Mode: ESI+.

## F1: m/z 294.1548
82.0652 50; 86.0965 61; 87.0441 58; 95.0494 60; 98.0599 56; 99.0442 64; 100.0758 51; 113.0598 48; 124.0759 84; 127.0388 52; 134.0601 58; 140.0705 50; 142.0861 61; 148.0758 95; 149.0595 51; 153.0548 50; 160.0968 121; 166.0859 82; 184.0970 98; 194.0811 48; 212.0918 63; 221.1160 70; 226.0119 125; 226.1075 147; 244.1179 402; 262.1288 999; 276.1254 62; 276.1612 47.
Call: Likely formula C12H23NO7 ([M+H]+, ion C12H24NO7+). Likely class: Organooxygen compounds. (p = 0.94). Retention time: 1.5 min.
Fragment ions: 262.1288: C11H20NO6+ | 244.1179: C11H18NO5+ | 226.1075: C11H16NO4+ | 212.0918: C10H14NO4+ | 194.0811: C10H12NO3+ | 184.0970: C9H14NO3+ | 166.0859: C9H12NO2+ | 160.0968: C7H14NO3+ | 153.0548: C8H9O3+ | 149.0595: C9H9O2+ | 148.0758: C9H10NO+ | 142.0861: C7H12NO2+ | 140.0705: C7H10NO2+ | 134.0601: C8H8NO+ | 127.0388: C6H7O3+ | 124.0759: C7H10NO+ | 113.0598: C6H9O2+ | 100.0758: C5H10NO+ | 99.0442: C5H7O2+ | 98.0599: C5H8NO+ | 95.0494: C6H7O+ | 87.0441: C4H7O2+ | 86.0965: C5H12N+ | 82.0652: C5H8N+

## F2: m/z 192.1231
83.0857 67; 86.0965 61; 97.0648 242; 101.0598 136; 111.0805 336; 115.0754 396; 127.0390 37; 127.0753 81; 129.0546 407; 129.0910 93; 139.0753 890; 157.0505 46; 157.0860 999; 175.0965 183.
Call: Composition C8H18NO4+; not identified further. (p = 1.00). Retention time: 1.5 min.
Fragment ions: 175.0965: C8H15O4+ | 157.0860: C8H13O3+ | 139.0753: C8H11O2+ | 129.0910: C7H13O2+ | 129.0546: C6H9O3+ | 127.0753: C7H11O2+ | 115.0754: C6H11O2+ | 111.0805: C7H11O+ | 101.0598: C5H9O2+ | 97.0648: C6H9O+ | 83.0857: C6H11+

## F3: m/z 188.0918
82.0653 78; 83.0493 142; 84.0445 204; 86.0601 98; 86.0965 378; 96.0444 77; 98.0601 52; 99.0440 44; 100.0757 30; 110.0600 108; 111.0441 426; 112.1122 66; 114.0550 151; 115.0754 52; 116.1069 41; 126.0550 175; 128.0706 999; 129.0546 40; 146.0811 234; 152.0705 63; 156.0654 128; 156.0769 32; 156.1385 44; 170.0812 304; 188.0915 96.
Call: Composition C8H14NO4+; not identified further. Possibly formed in the source. (p = 1.00). Retention time: 1.6 min.
Fragment ions: 188.0915: C8H14NO4+ precursor | 170.0812: C8H12NO3+ | 156.0654: C7H10NO3+ | 152.0705: C8H10NO2+ | 146.0811: C6H12NO3+ | 129.0546: C6H9O3+ | 128.0706: C6H10NO2+ | 126.0550: C6H8NO2+ | 116.1069: C6H14NO+ | 115.0754: C6H11O2+ | 114.0550: C5H8NO2+ | 111.0441: C6H7O2+ | 110.0600: C6H8NO+ | 99.0440: C5H7O2+ | 98.0601: C5H8NO+ | 96.0444: C5H6NO+ | 86.0965: C5H12N+ | 86.0601: C4H8NO+ | 84.0445: C4H6NO+ | 83.0493: C5H7O+ | 82.0653: C5H8N+

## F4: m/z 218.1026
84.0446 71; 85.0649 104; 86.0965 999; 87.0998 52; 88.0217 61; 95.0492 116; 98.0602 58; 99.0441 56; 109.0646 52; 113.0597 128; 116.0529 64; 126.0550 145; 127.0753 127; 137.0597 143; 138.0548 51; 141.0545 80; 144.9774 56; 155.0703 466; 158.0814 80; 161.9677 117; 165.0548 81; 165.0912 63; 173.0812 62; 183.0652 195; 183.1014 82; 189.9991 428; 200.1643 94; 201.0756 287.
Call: Composition C9H16NO5+; not identified further. (p = 0.98). Retention time: 1.6 min.
Fragment ions: 201.0756: C9H13O5+ | 183.0652: C9H11O4+ | 173.0812: C8H13O4+ | 165.0548: C9H9O3+ | 158.0814: C7H12NO3+ | 155.0703: C8H11O3+ | 141.0545: C7H9O3+ | 138.0548: C7H8NO2+ | 137.0597: C8H9O2+ | 127.0753: C7H11O2+ | 126.0550: C6H8NO2+ | 113.0597: C6H9O2+ | 109.0646: C7H9O+ | 99.0441: C5H7O2+ | 98.0602: C5H8NO+ | 95.0492: C6H7O+ | 86.0965: C5H12N+ | 85.0649: C5H9O+ | 84.0446: C4H6NO+

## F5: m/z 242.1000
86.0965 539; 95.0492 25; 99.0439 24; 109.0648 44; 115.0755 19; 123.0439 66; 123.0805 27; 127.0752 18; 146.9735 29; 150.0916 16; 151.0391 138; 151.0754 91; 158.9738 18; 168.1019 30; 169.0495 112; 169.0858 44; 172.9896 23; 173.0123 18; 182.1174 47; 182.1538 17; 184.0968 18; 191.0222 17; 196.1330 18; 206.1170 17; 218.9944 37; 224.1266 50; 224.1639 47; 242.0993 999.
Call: Likely formula C9H17NO5 ([M+Na]+, ion C9H17NNaO5+). This ion alone may not settle the call. (p = 0.90). Retention time: 1.6 min.
Fragment ions: 242.0993: C9H17NNaO5+ precursor | 169.0858: C9H13O3+ | 169.0495: C8H9O4+ | 168.1019: C9H14NO2+ | 151.0754: C9H11O2+ | 151.0391: C8H7O3+ | 123.0439: C7H7O2+ | 109.0648: C7H9O+ | 99.0439: C5H7O2+ | 95.0492: C6H7O+ | 86.0965: C5H12N+

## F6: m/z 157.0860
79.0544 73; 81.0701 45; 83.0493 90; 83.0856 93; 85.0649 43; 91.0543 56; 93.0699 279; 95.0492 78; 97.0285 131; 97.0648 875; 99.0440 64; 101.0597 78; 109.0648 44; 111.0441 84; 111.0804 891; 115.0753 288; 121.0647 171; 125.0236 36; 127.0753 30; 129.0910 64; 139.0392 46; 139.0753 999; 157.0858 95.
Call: Composition C8H13O3+; not identified further. (p = 1.00). Retention time: 1.6 min.
Fragment ions: 157.0858: C8H13O3+ precursor | 139.0753: C8H11O2+ | 129.0910: C7H13O2+ | 115.0753: C6H11O2+ | 111.0804: C7H11O+ | 111.0441: C6H7O2+ | 109.0648: C7H9O+ | 101.0597: C5H9O2+ | 99.0440: C5H7O2+ | 97.0648: C6H9O+ | 97.0285: C5H5O2+ | 95.0492: C6H7O+ | 93.0699: C7H9+ | 91.0543: C7H7+ | 85.0649: C5H9O+ | 83.0856: C6H11+ | 83.0493: C5H7O+ | 81.0701: C6H9+ | 79.0544: C6H7+

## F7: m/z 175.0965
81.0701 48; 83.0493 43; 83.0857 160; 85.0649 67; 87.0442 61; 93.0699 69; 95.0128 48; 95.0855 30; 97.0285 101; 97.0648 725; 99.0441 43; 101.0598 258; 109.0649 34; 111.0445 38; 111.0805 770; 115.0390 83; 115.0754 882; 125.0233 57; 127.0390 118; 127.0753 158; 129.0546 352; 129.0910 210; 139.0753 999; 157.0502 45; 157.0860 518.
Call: Likely formula C8H14O4 ([M+H]+, ion C8H15O4+). (p = 0.91). Retention time: 1.7 min.
Fragment ions: 157.0860: C8H13O3+ | 139.0753: C8H11O2+ | 129.0910: C7H13O2+ | 129.0546: C6H9O3+ | 127.0753: C7H11O2+ | 127.0390: C6H7O3+ | 115.0754: C6H11O2+ | 115.0390: C5H7O3+ | 111.0805: C7H11O+ | 101.0598: C5H9O2+ | 99.0441: C5H7O2+ | 97.0648: C6H9O+ | 97.0285: C5H5O2+ | 95.0128: C5H3O2+ | 93.0699: C7H9+ | 87.0442: C4H7O2+ | 85.0649: C5H9O+ | 83.0857: C6H11+ | 83.0493: C5H7O+ | 81.0701: C6H9+

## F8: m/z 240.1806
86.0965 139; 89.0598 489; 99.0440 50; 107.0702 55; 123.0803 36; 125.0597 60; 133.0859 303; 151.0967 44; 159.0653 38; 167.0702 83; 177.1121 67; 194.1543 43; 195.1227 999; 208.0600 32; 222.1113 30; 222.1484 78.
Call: Likely formula C10H22O5 ([M+NH4]+, ion C10H26NO5+). (p = 0.90). Retention time: 1.7 min.
Ranked candidates for C10H22O5 [M+NH4]+: 3,6,9,12-Tetraoxatetradecan-1-ol, CCOCCOCCOCCOCCO, p=43% | something else, p=57%
Fragment ions: 195.1227: C8H19O5+ | 177.1121: C8H17O4+ | 151.0967: C6H15O4+ | 107.0702: C4H11O3+ | 99.0440: C5H7O2+ | 89.0598: C4H9O2+

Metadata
Source given for the study: environmental samples
Mass spectrometer: Q Exactive
Preparation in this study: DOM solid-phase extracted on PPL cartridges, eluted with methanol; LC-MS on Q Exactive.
Setting: water depth 150 m
Material: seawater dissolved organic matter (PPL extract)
Extract: PPL solid-phase extraction, methanol
Project: DOM - Patagonia Fjord
Keywords: DOM, non-targted metabolomics, Sea water, Patagonia
Repository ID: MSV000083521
